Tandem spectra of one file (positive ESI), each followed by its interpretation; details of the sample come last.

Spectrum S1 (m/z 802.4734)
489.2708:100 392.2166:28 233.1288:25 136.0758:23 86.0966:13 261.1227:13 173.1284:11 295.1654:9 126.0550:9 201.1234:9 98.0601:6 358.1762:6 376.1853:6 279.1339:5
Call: No confident match or formula. tR 3.3 min.

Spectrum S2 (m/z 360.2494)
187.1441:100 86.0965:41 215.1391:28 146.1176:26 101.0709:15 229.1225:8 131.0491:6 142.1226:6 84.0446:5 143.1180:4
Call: C17H34N3O5+; most likely C17H33N3O5 as [M+H]+. No structure assigned. Class: Polypeptides. Confidence 0.99. tR 2.8 min.
Peak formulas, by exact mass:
84.0446 C4H6NO+
86.0965 C5H12N+
101.0709 C4H9N2O+
131.0491 C9H7O+
142.1226 C8H16NO+
143.1180 C7H15N2O+
146.1176 C7H16NO2+
187.1441 C9H19N2O2+
215.1391 C10H19N2O3+

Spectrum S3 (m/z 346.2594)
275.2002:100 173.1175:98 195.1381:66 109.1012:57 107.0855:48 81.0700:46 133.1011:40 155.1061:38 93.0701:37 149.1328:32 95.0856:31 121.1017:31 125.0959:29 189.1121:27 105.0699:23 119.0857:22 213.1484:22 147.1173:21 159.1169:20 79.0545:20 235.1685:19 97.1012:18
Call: C18H36NO5+; most likely C18H32O5 as [M+NH4]+. No structure assigned. Class: Fatty Acyls. Confidence 0.98. tR 3.6 min.
Peak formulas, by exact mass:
79.0545 C6H7+
81.0700 C6H9+
93.0701 C7H9+
95.0856 C7H11+
97.1012 C7H13+
105.0699 C8H9+
107.0855 C8H11+
109.1012 C8H13+
119.0857 C9H11+
121.1017 C9H13+
125.0959 C8H13O+
133.1011 C10H13+
147.1173 C11H15+
149.1328 C11H17+
155.1061 C9H15O2+
159.1169 C12H15+
173.1175 C9H17O3+
189.1121 C9H17O4+
213.1484 C12H21O3+
235.1685 C15H23O2+
275.2002 C18H27O2+ (loss of H9NO3)

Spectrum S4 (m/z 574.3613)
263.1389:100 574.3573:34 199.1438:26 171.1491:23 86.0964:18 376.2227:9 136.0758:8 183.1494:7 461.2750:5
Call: C30H48N5O6+; most likely C30H47N5O6 as [M+H]+. No structure assigned. Class: Polypeptides. Confidence 0.99. tR 3.1 min.
Peak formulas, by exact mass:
86.0964 C5H12N+
136.0758 C8H10NO+
171.1491 C9H19N2O+
183.1494 C10H19N2O+
199.1438 C10H19N2O2+
263.1389 C14H19N2O3+
376.2227 C20H30N3O4+
461.2750 C24H37N4O5+
574.3573 precursor

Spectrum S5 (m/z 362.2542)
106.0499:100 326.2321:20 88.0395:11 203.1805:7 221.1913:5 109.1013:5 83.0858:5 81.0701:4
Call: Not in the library, but it fragments like Ser-C15:0 (CCCCCCCCCCCCCCC(=O)NC(CO)C(=O)O) offset by +31.9898 = +O2. 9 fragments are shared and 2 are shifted. Formula C18H35NO6, [M+H]+. The link is tentative. tR 3.2 min.
Peak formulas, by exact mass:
81.0701 C6H9+
83.0858 C6H11+
88.0395 C3H6NO2+
106.0499 C3H8NO3+
109.1013 C8H13+

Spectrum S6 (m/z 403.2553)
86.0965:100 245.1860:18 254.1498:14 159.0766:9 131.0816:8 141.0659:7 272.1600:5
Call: C18H35N4O6+; most likely C18H34N4O6 as [M+H]+. No structure assigned. Class: Polypeptides. Confidence 0.98. tR 2.3 min.
Peak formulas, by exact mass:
86.0965 C5H12N+
131.0816 C5H11N2O2+
141.0659 C6H9N2O2+
159.0766 C6H11N2O3+
245.1860 C12H25N2O3+
254.1498 C12H20N3O3+
272.1600 C12H22N3O4+

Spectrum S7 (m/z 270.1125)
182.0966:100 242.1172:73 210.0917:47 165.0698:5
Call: C16H16NO3+; most likely C16H15NO3 as [M+H]+. No structure assigned. Confidence 0.98. tR 3.6 min.
Peak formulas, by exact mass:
165.0698 C13H9+
182.0966 C13H12N+ (loss of C3H4O3)
210.0917 C14H12NO+ (loss of C2H4O2)
242.1172 C15H16NO2+ (loss of CO)

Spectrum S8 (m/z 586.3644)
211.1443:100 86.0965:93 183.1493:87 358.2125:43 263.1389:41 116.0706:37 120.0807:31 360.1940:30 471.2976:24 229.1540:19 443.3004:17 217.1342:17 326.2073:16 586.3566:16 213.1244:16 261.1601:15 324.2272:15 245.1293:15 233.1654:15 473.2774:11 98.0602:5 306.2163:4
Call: C31H48N5O6+; most likely C31H47N5O6 as [M+H]+. No structure assigned. Class: Polypeptides. Confidence 0.98. tR 3.1 min.
Peak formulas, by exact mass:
86.0965 C5H12N+
98.0602 C5H8NO+
116.0706 C5H10NO2+
120.0807 C8H10N+
183.1493 C10H19N2O+
211.1443 C11H19N2O2+
213.1244 C10H17N2O3+
217.1342 C13H17N2O+
229.1540 C11H21N2O3+
233.1654 C14H21N2O+
245.1293 C14H17N2O2+
261.1601 C15H21N2O2+
263.1389 C14H19N2O3+
306.2163 C17H28N3O2+
324.2272 C17H30N3O3+
326.2073 C16H28N3O4+
358.2125 C20H28N3O3+
443.3004 C25H39N4O3+
471.2976 C26H39N4O4+
586.3566 precursor

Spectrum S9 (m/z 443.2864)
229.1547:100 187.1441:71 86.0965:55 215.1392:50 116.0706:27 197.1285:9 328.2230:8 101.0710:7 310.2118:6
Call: C21H39N4O6+; most likely C21H38N4O6 as [M+H]+. No structure assigned. Confidence 0.97. tR 2.5 min.
Peak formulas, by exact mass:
86.0965 C5H12N+
101.0710 C4H9N2O+
116.0706 C5H10NO2+
187.1441 C9H19N2O2+
197.1285 C10H17N2O2+
215.1392 C10H19N2O3+
229.1547 C11H21N2O3+
310.2118 C16H28N3O3+
328.2230 C16H30N3O4+

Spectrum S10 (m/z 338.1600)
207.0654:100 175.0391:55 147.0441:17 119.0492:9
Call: Ion formula C17H24NO6+; adduct and structure open. Class: Carboxylic acids and derivatives. Confidence 1.00. tR 3.4 min.
Peak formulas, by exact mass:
119.0492 C8H7O+
147.0441 C9H7O2+
175.0391 C10H7O3+
207.0654 C11H11O4+

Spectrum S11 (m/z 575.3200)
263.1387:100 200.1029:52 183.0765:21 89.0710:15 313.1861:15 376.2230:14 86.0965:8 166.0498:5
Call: C28H43N6O7+; most likely C28H42N6O7 as [M+H]+. No structure assigned. Class: Polypeptides. Confidence 0.98. tR 2.7 min.
Peak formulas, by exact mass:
86.0965 C5H12N+
89.0710 C3H9N2O+
166.0498 C8H8NO3+
183.0765 C8H11N2O3+
200.1029 C8H14N3O3+
263.1387 C14H19N2O3+
313.1861 C14H25N4O4+
376.2230 C20H30N3O4+

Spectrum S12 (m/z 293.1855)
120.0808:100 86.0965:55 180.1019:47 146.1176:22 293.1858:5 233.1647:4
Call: C16H25N2O3+; most likely C16H24N2O3 as [M+H]+. No structure assigned. Class: Carboxylic acids and derivatives. Confidence 0.99. tR 2.8 min.
Structure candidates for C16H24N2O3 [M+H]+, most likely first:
COC(=O)C(CC(C)C)NC(=O)C(N)Cc1ccccc1 46%
COC(=O)C(Cc1ccccc1)NC(=O)C(N)CC(C)C 7%
CCC(C)C(NC(=O)C(N)Cc1ccccc1)C(=O)OC (in silico) 3%
not listed 44%
Peak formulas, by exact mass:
86.0965 C5H12N+
120.0808 C8H10N+
146.1176 C7H16NO2+
180.1019 C10H14NO2+
233.1647 C14H21N2O+ (loss of C2H4O2)
293.1858 precursor

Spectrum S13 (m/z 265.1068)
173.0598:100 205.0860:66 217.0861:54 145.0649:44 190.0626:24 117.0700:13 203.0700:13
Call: Ion formula C14H17O5+; adduct and structure open. Confidence 1.00. tR 3.3 min.
Peak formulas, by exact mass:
117.0700 C9H9+
145.0649 C10H9O+
173.0598 C11H9O2+ (loss of C3H8O3)
190.0626 C11H10O3+•
203.0700 C12H11O3+ (loss of C2H6O2)
205.0860 C12H13O3+ (loss of C2H4O2)
217.0861 C13H13O3+ (loss of CH4O2)

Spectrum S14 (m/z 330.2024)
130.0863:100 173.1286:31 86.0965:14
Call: C15H28N3O5+; most likely C15H27N3O5 as [M+H]+. No structure assigned. Confidence 0.98. tR 2.2 min.
Peak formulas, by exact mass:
86.0965 C5H12N+
130.0863 C6H12NO2+
173.1286 C8H17N2O2+

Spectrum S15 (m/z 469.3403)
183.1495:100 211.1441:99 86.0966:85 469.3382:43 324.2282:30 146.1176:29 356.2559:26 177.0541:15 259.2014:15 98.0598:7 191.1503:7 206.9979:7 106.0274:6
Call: C24H45N4O5+; most likely C24H44N4O5 as [M+H]+. No structure assigned. Class: Polypeptides. Confidence 0.98. tR 3.4 min.
Structure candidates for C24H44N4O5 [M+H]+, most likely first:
CCC(C)C(NC(=O)C(CC(C)C)NC(=O)C1CCCN1)C(=O)NC(CC(C)C)C(=O)OC 10%
COC(=O)C(CC(C)C)NC(=O)C(CC(C)C)NC(=O)C1CCCN1C(=O)C(N)CC(C)C (in silico) 9%
not listed 81%
Peak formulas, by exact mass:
86.0966 C5H12N+
98.0598 C5H8NO+
146.1176 C7H16NO2+
177.0541 C10H9O3+
183.1495 C10H19N2O+
191.1503 C7H19N4O2+
211.1441 C11H19N2O2+
259.2014 C13H27N2O3+
324.2282 C17H30N3O3+
469.3382 precursor

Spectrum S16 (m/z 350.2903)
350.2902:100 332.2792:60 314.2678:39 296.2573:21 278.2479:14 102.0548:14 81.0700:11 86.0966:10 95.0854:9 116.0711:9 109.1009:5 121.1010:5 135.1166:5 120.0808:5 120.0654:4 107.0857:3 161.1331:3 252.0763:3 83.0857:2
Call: C18H40NO5+; most likely C18H39NO5 as [M+H]+. No structure assigned. Confidence 0.95. tR 3.2 min.
Peak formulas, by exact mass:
81.0700 C6H9+
83.0857 C6H11+
86.0966 C5H12N+
95.0854 C7H11+
102.0548 C4H8NO2+
107.0857 C8H11+
109.1009 C8H13+
116.0711 C5H10NO2+
120.0654 C4H10NO3+
120.0808 C8H10N+
121.1010 C9H13+
135.1166 C10H15+
161.1331 C12H17+
278.2479 C18H32NO+ (loss of H8O4)
296.2573 C18H34NO2+ (loss of 3 H2O)
314.2678 C18H36NO3+ (loss of 2 H2O)
332.2792 C18H38NO4+ (loss of H2O)
350.2902 precursor

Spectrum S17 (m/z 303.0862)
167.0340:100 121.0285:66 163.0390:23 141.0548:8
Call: C16H15O6+; most likely C16H14O6 as [M+H]+. No structure assigned. Class: Linear 1,3-diarylpropanoids. Confidence 1.00. tR 3.5 min.
Peak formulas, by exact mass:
121.0285 C7H5O2+
141.0548 C7H9O3+
163.0390 C9H7O3+
167.0340 C8H7O4+

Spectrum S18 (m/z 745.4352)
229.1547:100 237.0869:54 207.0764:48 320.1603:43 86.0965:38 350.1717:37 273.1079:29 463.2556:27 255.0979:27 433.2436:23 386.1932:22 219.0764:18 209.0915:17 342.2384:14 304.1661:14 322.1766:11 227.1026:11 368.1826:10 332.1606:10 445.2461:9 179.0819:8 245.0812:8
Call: No annotation. tR 3.0 min.

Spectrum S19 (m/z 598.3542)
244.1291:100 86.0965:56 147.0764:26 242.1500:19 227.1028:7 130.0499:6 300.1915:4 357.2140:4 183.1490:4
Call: C27H48N7O8+; most likely C27H47N7O8 as [M+H]+. No structure assigned. Class: Polypeptides. Confidence 0.92. tR 2.3 min.
Peak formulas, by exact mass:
86.0965 C5H12N+
130.0499 C5H8NO3+
147.0764 C5H11N2O3+
183.1490 C10H19N2O+
242.1500 C11H20N3O3+
357.2140 C16H29N4O5+

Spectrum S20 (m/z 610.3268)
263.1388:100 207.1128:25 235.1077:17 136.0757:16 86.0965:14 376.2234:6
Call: C32H44N5O7+; most likely C32H43N5O7 as [M+H]+. No structure assigned. Confidence 0.99. tR 3.0 min.
Peak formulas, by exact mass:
86.0965 C5H12N+
136.0757 C8H10NO+
207.1128 C11H15N2O2+
235.1077 C12H15N2O3+
263.1388 C14H19N2O3+
376.2234 C20H30N3O4+

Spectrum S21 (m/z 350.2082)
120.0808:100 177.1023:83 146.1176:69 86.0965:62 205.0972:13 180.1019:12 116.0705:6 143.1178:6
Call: C18H28N3O4+; most likely C18H27N3O4 as [M+H]+. No structure assigned. Confidence 0.97. tR 2.9 min.
Peak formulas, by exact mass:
86.0965 C5H12N+
116.0705 C5H10NO2+
120.0808 C8H10N+
143.1178 C7H15N2O+
146.1176 C7H16NO2+
177.1023 C10H13N2O+
180.1019 C10H14NO2+
205.0972 C11H13N2O2+

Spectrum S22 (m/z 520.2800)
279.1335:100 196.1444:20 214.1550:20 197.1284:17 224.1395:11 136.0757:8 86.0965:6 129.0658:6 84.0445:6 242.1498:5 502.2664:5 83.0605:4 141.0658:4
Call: C25H38N5O7+; most likely C25H37N5O7 as [M+H]+. No structure assigned. Confidence 0.95. tR 2.2 min.
Structure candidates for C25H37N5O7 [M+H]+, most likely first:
CC(C)CC(NC(=O)C(N)CCC(N)=O)C(=O)NC(Cc1ccc(O)cc1)C(=O)N1CCCC1C(=O)O (in silico) 5%
CCC(C)C(NC(=O)C(N)CCC(N)=O)C(=O)NC(Cc1ccc(O)cc1)C(=O)N1CCCC1C(=O)O (in silico) 5%
not listed 90%
Peak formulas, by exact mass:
83.0605 C4H7N2+
84.0445 C4H6NO+
86.0965 C5H12N+
129.0658 C5H9N2O2+
136.0757 C8H10NO+
141.0658 C6H9N2O2+
196.1444 C10H18N3O+
197.1284 C10H17N2O2+
214.1550 C10H20N3O2+
224.1395 C11H18N3O2+
242.1498 C11H20N3O3+
279.1335 C14H19N2O4+
502.2664 C25H36N5O6+ (loss of H2O)

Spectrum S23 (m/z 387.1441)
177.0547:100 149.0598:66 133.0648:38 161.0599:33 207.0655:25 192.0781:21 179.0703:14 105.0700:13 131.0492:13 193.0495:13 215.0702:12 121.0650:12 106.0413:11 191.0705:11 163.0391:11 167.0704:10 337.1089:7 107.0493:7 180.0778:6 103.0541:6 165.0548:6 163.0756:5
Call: Ion formula C21H23O7+; adduct and structure open. Confidence 1.00. tR 3.1 min.
Peak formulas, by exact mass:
103.0541 C8H7+
105.0700 C8H9+
106.0413 C7H6O+•
107.0493 C7H7O+
121.0650 C8H9O+
131.0492 C9H7O+
133.0648 C9H9O+
149.0598 C9H9O2+
161.0599 C10H9O2+
163.0391 C9H7O3+
163.0756 C10H11O2+
165.0548 C9H9O3+
167.0704 C9H11O3+
177.0547 C10H9O3+
179.0703 C10H11O3+
191.0705 C11H11O3+
192.0781 C11H12O3+•
193.0495 C10H9O4+
207.0655 C11H11O4+
215.0702 C13H11O3+
337.1089 C20H17O5+ (loss of CH6O2)

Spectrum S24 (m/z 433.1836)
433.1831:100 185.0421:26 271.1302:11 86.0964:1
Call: Ion formula C21H30NaO8+; adduct and structure open. Confidence 0.98. tR 3.3 min.
Structure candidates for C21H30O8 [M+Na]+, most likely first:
C=C(C(=O)OC1OC(CO)C(O)C(O)C1O)C1CCC2(C)CCC(=O)C(C)=C2C1 11%
CC(C(=O)OC1OC(CO)C(O)C(O)C1O)=C1CC2(C)C(=CC1=O)CCCC2C 11%
C=C(C(=O)OC1OC(CO)C(O)C(O)C1O)C1CCC(=C)C2CC(O)C(=C)C2C1 5%
not listed 73%
Peak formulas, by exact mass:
185.0421 C6H10NaO5+
271.1302 C15H20NaO3+
433.1831 precursor

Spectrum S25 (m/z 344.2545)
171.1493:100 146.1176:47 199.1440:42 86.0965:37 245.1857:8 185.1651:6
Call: C17H34N3O4+; most likely C17H33N3O4 as [M+H]+. No structure assigned. Class: Polypeptides. Confidence 0.99. tR 2.7 min.
Peak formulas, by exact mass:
86.0965 C5H12N+
146.1176 C7H16NO2+
171.1493 C9H19N2O+
185.1651 C10H21N2O+
199.1440 C10H19N2O2+
245.1857 C12H25N2O3+ (loss of C5H9NO)

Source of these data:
Organism: Zea mays, Bacillus subtilis
Instrument: Q-Exactive
Preparation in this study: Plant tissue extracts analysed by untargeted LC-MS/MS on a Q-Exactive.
Material: seed
Time: time point T4
Project: Corn Time Laps II
Tags: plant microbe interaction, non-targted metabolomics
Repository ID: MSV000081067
